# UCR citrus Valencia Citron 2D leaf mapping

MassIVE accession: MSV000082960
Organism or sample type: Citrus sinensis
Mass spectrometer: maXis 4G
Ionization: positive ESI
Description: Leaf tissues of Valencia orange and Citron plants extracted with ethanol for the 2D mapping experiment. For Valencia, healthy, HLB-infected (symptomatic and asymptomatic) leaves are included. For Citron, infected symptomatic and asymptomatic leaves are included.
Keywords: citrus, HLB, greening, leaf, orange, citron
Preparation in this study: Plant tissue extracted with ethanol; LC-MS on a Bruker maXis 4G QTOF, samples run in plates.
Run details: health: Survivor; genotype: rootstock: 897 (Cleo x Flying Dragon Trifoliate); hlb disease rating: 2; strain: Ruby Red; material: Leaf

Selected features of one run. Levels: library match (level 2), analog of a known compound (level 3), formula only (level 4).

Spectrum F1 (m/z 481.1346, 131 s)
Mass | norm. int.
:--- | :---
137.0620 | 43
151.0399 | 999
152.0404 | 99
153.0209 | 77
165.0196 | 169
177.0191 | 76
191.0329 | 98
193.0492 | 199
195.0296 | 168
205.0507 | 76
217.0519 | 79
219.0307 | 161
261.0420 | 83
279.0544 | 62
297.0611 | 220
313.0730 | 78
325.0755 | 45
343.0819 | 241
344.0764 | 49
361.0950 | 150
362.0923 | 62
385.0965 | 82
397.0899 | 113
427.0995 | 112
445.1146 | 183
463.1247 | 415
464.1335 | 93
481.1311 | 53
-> Likely formula C22H24O12 ([M+H]+, ion C22H25O12+).
Peak assignments: 151.0399 C8H7O3+ | 177.0191 C9H5O4+ | 193.0492 C10H9O4+ | 195.0296 C9H7O5+ | 205.0507 C11H9O4+ | 297.0611 C13H13O8+ | 343.0819 C18H15O7+ | 445.1146 C22H21O10+ (2 H2O lost) | 463.1247 C22H23O11+ (H2O lost) | 481.1311 C22H25O12+ (precursor)

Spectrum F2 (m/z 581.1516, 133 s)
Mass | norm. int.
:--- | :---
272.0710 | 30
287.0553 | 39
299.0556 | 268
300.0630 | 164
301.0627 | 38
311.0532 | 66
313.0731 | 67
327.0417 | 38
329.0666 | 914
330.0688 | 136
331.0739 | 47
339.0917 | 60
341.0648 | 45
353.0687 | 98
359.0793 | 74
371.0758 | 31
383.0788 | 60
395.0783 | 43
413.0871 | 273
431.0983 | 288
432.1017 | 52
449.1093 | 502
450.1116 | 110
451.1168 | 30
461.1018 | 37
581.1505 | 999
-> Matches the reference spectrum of 2''-O-beta-D-Xylopyranosylorientin. Formula C26H28O15, ion [M+H]+, structure c1(=O)cc(-c2ccc(O)c(O)c2)oc2c(C3OC(CO)C(O)C(O)C3OC3OCC(O)C(O)C3O)c(O)cc(O)c12. No standard was run, so an isomer is possible. (Flavonoids).
Peak assignments: 287.0553 C15H11O6+ | 299.0556 C16H11O6+ | 300.0630 C16H12O6+• | 329.0666 C17H13O7+ | 371.0758 C19H15O8+ | 413.0871 C21H17O9+ | 431.0983 C21H19O10+ | 449.1093 C21H21O11+ | 581.1505 C26H29O15+ (precursor)

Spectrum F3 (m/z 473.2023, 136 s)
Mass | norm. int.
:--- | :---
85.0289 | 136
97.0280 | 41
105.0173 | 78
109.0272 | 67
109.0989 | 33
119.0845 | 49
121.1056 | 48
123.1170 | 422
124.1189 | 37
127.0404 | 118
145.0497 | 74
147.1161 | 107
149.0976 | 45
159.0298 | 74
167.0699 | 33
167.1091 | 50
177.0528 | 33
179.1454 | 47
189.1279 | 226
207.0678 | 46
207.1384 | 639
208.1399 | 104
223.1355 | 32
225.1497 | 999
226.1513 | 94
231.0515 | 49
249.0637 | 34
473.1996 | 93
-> The ion is C22H33O11+.
Peak assignments: 85.0289 C4H5O2+ | 97.0280 C5H5O2+ | 123.1170 C9H15+ | 145.0497 C6H9O4+ | 147.1161 C11H15+ | 159.0298 C6H7O5+ | 189.1279 C13H17O+ | 207.1384 C13H19O2+ | 225.1497 C13H21O3+ | 473.1996 C22H33O11+ (precursor)

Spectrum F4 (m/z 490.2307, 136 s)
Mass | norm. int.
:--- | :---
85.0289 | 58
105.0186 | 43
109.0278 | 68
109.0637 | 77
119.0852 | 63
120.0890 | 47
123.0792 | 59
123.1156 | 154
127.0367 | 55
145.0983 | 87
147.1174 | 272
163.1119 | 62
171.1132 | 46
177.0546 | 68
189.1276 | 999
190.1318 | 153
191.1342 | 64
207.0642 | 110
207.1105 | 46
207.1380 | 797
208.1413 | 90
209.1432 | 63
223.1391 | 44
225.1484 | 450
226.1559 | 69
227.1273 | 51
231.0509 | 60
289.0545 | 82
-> Likely formula C22H32O11 ([M+NH4]+, ion C22H36NO11+).
Peak assignments: 85.0289 C4H5O2+ | 105.0186 C3H5O4+ | 109.0278 C6H5O2+ | 119.0852 C9H11+ | 147.1174 C11H15+ | 163.1119 C11H15O+ | 177.0546 C10H9O3+ | 189.1276 C13H17O+ | 207.1380 C13H19O2+ | 225.1484 C13H21O3+ | 227.1273 C12H19O4+ | 231.0509 C9H11O7+

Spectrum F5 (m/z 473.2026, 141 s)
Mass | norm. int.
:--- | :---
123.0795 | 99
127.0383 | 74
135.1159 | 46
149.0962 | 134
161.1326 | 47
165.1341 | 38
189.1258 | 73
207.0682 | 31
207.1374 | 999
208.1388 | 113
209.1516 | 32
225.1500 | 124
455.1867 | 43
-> The ion is C22H33O11+.
Peak assignments: 127.0383 C6H7O3+ | 149.0962 C10H13O+ | 161.1326 C12H17+ | 207.1374 C13H19O2+

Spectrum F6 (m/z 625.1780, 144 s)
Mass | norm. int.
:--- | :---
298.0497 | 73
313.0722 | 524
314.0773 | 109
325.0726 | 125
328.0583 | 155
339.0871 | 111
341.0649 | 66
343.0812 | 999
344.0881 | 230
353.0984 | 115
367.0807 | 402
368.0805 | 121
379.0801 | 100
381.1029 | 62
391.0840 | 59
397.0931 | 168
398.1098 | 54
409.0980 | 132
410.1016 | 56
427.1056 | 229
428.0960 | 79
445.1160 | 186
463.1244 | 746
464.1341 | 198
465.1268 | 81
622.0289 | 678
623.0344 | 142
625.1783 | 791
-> The ion is C28H33O16+. Likely class: Flavonoids.
Peak assignments: 313.0722 C17H13O6+ | 325.0726 C18H13O6+ | 328.0583 C17H12O7+• | 339.0871 C19H15O6+ | 341.0649 C18H13O7+ | 343.0812 C18H15O7+ | 367.0807 C20H15O7+ | 381.1029 C14H21O12+ | 397.0931 C21H17O8+ | 409.0980 C15H21O13+ | 463.1244 C22H23O11+ | 625.1783 C28H33O16+ (precursor)

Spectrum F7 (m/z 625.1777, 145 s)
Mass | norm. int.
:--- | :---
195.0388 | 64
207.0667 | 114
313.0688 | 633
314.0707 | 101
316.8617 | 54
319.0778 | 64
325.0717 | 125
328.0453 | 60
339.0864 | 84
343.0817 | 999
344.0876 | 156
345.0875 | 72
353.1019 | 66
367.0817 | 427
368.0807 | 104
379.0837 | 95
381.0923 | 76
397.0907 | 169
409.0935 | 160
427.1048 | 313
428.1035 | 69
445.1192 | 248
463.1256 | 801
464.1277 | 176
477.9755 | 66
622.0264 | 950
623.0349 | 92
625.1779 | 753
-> The ion is C28H33O16+. Likely class: Flavonoids.
Peak assignments: 325.0717 C18H13O6+ | 339.0864 C19H15O6+ | 343.0817 C18H15O7+ | 353.1019 C20H17O6+ | 367.0817 C20H15O7+ | 427.1048 C22H19O9+ | 445.1192 C15H25O15+ | 463.1256 C22H23O11+ | 625.1779 C28H33O16+ (precursor)

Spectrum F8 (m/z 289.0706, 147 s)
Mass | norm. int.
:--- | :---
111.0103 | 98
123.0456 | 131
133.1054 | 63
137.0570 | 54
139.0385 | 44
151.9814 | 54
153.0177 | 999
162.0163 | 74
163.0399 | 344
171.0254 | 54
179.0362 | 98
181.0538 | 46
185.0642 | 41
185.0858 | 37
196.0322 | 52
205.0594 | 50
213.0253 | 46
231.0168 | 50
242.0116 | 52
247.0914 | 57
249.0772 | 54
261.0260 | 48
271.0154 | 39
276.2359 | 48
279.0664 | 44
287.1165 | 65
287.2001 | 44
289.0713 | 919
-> The ion is C15H13O6+. Possibly formed in the source.
Peak assignments: 139.0385 C7H7O3+ | 153.0177 C7H5O4+ | 163.0399 C9H7O3+ | 289.0713 C15H13O6+ (precursor)
